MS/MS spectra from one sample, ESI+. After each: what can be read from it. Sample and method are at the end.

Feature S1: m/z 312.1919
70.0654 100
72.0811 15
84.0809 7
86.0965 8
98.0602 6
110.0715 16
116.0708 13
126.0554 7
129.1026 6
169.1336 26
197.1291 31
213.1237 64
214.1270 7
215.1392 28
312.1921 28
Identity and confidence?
Tentative: Val-pro-pro (C15H25N3O4, [M+H]+), CC(C)C(N)C(=O)N1CCCC1C(=O)N1CCCC1C(=O)O, or a close isomer. Belongs to Polypeptides. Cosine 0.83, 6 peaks. Retention 1.4 min.
Peaks: 70.0654 C4H8N+ | 72.0811 C4H10N+ | 116.0708 C5H10NO2+ | 169.1336 C9H17N2O+ | 197.1291 C10H17N2O2+ | 213.1237 C10H17N2O3+ (C5H9NO lost) | 312.1921 C15H26N3O4+ (precursor)

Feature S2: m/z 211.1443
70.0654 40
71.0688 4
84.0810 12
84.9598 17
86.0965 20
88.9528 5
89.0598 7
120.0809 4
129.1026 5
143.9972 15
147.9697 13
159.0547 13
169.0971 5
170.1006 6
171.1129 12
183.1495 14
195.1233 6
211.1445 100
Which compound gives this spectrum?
Ion formula C11H19N2O2+; adduct and structure open. Class: Carboxylic acids and derivatives. (p = 0.99). Retention 1.4 min.
Peaks: 70.0654 C4H8N+ | 84.0810 C5H10N+ | 86.0965 C5H12N+ | 120.0809 C8H10N+ (C3H9NO2 lost) | 129.1026 C6H13N2O+ (C5H6O lost) | 169.0971 C8H13N2O2+ (C3H6 lost) | 171.1129 C8H15N2O2+ (C3H4 lost) | 183.1495 C10H19N2O+ (CO lost) | 211.1445 C11H19N2O2+ (precursor)

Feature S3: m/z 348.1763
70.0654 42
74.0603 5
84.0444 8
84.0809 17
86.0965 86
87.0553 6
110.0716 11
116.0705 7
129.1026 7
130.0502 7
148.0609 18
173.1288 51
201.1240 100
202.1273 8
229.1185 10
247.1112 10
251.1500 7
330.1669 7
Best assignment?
C14H26N3O7+; most likely C14H25N3O7 as [M+H]+. No structure assigned. Class: Polypeptides. (p = 0.90). Retention 1.3 min.
Structure candidates for C14H25N3O7 [M+H]+, most likely first: 13% Asp-Leu-Thr, CC(C)CC(NC(=O)C(N)CC(=O)O)C(=O)NC(C(=O)O)C(C)O | 7% Asp-Ile-Thr, CCC(C)C(NC(=O)C(N)CC(=O)O)C(=O)NC(C(=O)O)C(C)O | 80% not listed
Peaks: 70.0654 C4H8N+ | 74.0603 C3H8NO+ | 84.0444 C4H6NO+ | 84.0809 C5H10N+ | 86.0965 C5H12N+ | 87.0553 C3H7N2O+ | 110.0716 C5H8N3+ | 116.0705 C5H10NO2+ | 129.1026 C6H13N2O+ | 130.0502 C5H8NO3+ | 148.0609 C5H10NO4+ | 173.1288 C8H17N2O2+ | 201.1240 C9H17N2O3+ | 229.1185 C10H17N2O4+ | 251.1500 C11H23O6+ (C3H3N3O lost) | 330.1669 C14H24N3O6+ (H2O lost)

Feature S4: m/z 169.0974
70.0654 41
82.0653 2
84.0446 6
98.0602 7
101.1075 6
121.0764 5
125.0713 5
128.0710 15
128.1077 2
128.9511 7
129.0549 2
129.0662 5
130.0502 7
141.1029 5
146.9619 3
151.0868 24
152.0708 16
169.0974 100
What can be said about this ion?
Ion formula C8H13N2O2+; adduct and structure open. (p = 1.00). Retention 1.3 min.
Peaks: 70.0654 C4H8N+ (C4H5NO2 lost) | 82.0653 C5H8N+ (C3H5NO2 lost) | 84.0446 C4H6NO+ (C4H7NO lost) | 98.0602 C5H8NO+ (C3H5NO lost) | 121.0764 C7H9N2+ (CH4O2 lost) | 125.0713 C6H9N2O+ (C2H4O lost) | 128.0710 C6H10NO2+ (C2H3N lost) | 129.0662 C5H9N2O2+ (C3H4 lost) | 141.1029 C7H13N2O+ (CO lost) | 151.0868 C8H11N2O+ (H2O lost) | 152.0708 C8H10NO2+ (NH3 lost) | 169.0974 C8H13N2O2+ (precursor)

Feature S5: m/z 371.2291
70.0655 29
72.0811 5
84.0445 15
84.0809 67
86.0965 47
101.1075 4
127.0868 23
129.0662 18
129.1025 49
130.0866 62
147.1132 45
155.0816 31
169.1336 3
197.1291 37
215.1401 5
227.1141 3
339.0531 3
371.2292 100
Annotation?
Ion formula C17H31N4O5+; adduct and structure open. Class: Polypeptides. (p = 1.00). Retention 1.5 min.
Structure candidates, most likely first: 22% Pyroglutamylisoleucyllysine, CCC(C)C(NC(=O)C1CCC(=O)N1)C(=O)NC(CCCCN)C(=O)O as [M+H]+ | 7% PyroGlu-Leu-Lys, CC(C)CC(NC(=O)C1CCC(=O)N1)C(=O)NC(CCCCN)C(=O)O as [M+H]+ | 4% glutamylisoleucyllysine, CCC(C)C(NC(=O)C(N)CCC(=O)O)C(=O)NC(CCCCN)C(=O)O as [M+H-H2O]+ | 4% glutamylleucyllysine, CC(C)CC(NC(=O)C(N)CCC(=O)O)C(=O)NC(CCCCN)C(=O)O as [M+H-H2O]+ | 63% not listed
Peaks: 70.0655 C4H8N+ | 72.0811 C4H10N+ | 84.0445 C4H6NO+ | 84.0809 C5H10N+ | 86.0965 C5H12N+ | 101.1075 C5H13N2+ | 127.0868 C6H11N2O+ | 129.0662 C5H9N2O2+ | 129.1025 C6H13N2O+ | 130.0866 C6H12NO2+ | 147.1132 C6H15N2O2+ | 155.0816 C7H11N2O2+ | 169.1336 C9H17N2O+ | 197.1291 C10H17N2O2+ | 215.1401 C10H19N2O3+ | 227.1141 C9H15N4O3+ | 371.2292 C17H31N4O5+ (precursor)

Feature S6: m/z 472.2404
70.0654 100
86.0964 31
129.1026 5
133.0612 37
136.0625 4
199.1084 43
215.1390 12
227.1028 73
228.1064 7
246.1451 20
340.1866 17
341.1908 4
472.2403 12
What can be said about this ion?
C20H34N5O8+; most likely C20H33N5O8 as [M+H]+. No structure assigned. Class: Polypeptides. (p = 0.99). Retention 1.5 min.
Structure candidates for C20H33N5O8 [M+H]+, most likely first: 8% CCC(C)C(NC(=O)C(CCC(=O)O)NC(=O)C1CCCN1)C(=O)NC(CC(N)=O)C(=O)O (in silico) | 7% CC(C)CC(NC(=O)C(CCC(=O)O)NC(=O)C1CCCN1)C(=O)NC(CC(N)=O)C(=O)O (in silico) | 85% not listed
Peaks: 70.0654 C4H8N+ | 86.0964 C5H12N+ | 129.1026 C6H13N2O+ | 133.0612 C4H9N2O3+ | 136.0625 C5H6N5+ | 199.1084 C9H15N2O3+ | 215.1390 C10H19N2O3+ | 227.1028 C10H15N2O4+ | 246.1451 C10H20N3O4+ | 340.1866 C16H26N3O5+ | 472.2403 C20H34N5O8+ (precursor)

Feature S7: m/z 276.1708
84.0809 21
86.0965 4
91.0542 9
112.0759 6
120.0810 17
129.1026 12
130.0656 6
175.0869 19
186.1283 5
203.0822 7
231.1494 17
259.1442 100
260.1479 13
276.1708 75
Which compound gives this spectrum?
Ion formula C15H22N3O2+; adduct and structure open. Class: Carboxylic acids and derivatives. (p = 1.00). Retention 1.5 min.
Structure candidates for C15H21N3O2 [M+H]+, most likely first: 41% 3-(4-aminobutyl)-6-benzylpiperazine-2,5-dione, NCCCCC1NC(=O)C(Cc2ccccc2)NC1=O | 59% not listed
Peaks: 84.0809 C5H10N+ | 86.0965 C5H12N+ | 91.0542 C7H7+ | 112.0759 C6H10NO+ | 120.0810 C8H10N+ | 129.1026 C6H13N2O+ | 130.0656 C9H8N+ | 175.0869 C10H11N2O+ | 186.1283 C13H16N+ (C2H6N2O2 lost) | 203.0822 C11H11N2O2+ (C4H11N lost) | 231.1494 C14H19N2O+ (CH3NO lost) | 259.1442 C15H19N2O2+ (NH3 lost) | 276.1708 C15H22N3O2+ (precursor)

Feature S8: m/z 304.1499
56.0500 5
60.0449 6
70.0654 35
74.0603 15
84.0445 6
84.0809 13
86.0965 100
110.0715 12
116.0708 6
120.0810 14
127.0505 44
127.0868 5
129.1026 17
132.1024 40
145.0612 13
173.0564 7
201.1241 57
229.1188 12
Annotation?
C12H22N3O6+; most likely C12H21N3O6 as [M+H]+. No structure assigned. (p = 0.98). Retention 1.3 min.
Structure candidates for C12H21N3O6 [M+H]+, most likely first: 11% Gly-Asp-Ile, CCC(C)C(NC(=O)C(CC(=O)O)NC(=O)CN)C(=O)O | 89% not listed
Peaks: 56.0500 C3H6N+ | 60.0449 C2H6NO+ | 70.0654 C4H8N+ | 74.0603 C3H8NO+ | 84.0445 C4H6NO+ | 84.0809 C5H10N+ | 86.0965 C5H12N+ | 110.0715 C5H8N3+ | 116.0708 C5H10NO2+ | 120.0810 C8H10N+ | 127.0505 C5H7N2O2+ | 127.0868 C6H11N2O+ | 129.1026 C6H13N2O+ | 132.1024 C6H14NO2+ | 145.0612 C5H9N2O3+ | 173.0564 C6H9N2O4+ | 201.1241 C9H17N2O3+ | 229.1188 C10H17N2O4+ (C2H5NO2 lost)

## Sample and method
Source: Staphylococcus aureus
Mass spectrometer: Q Exactive
Preparation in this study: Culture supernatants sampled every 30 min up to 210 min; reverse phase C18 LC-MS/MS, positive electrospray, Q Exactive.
Sample: method: C18 reverse phase, positive mode, Q Exactive; time: 150 min; material: culture supernatant; medium: RPMI + 10% LB
Study: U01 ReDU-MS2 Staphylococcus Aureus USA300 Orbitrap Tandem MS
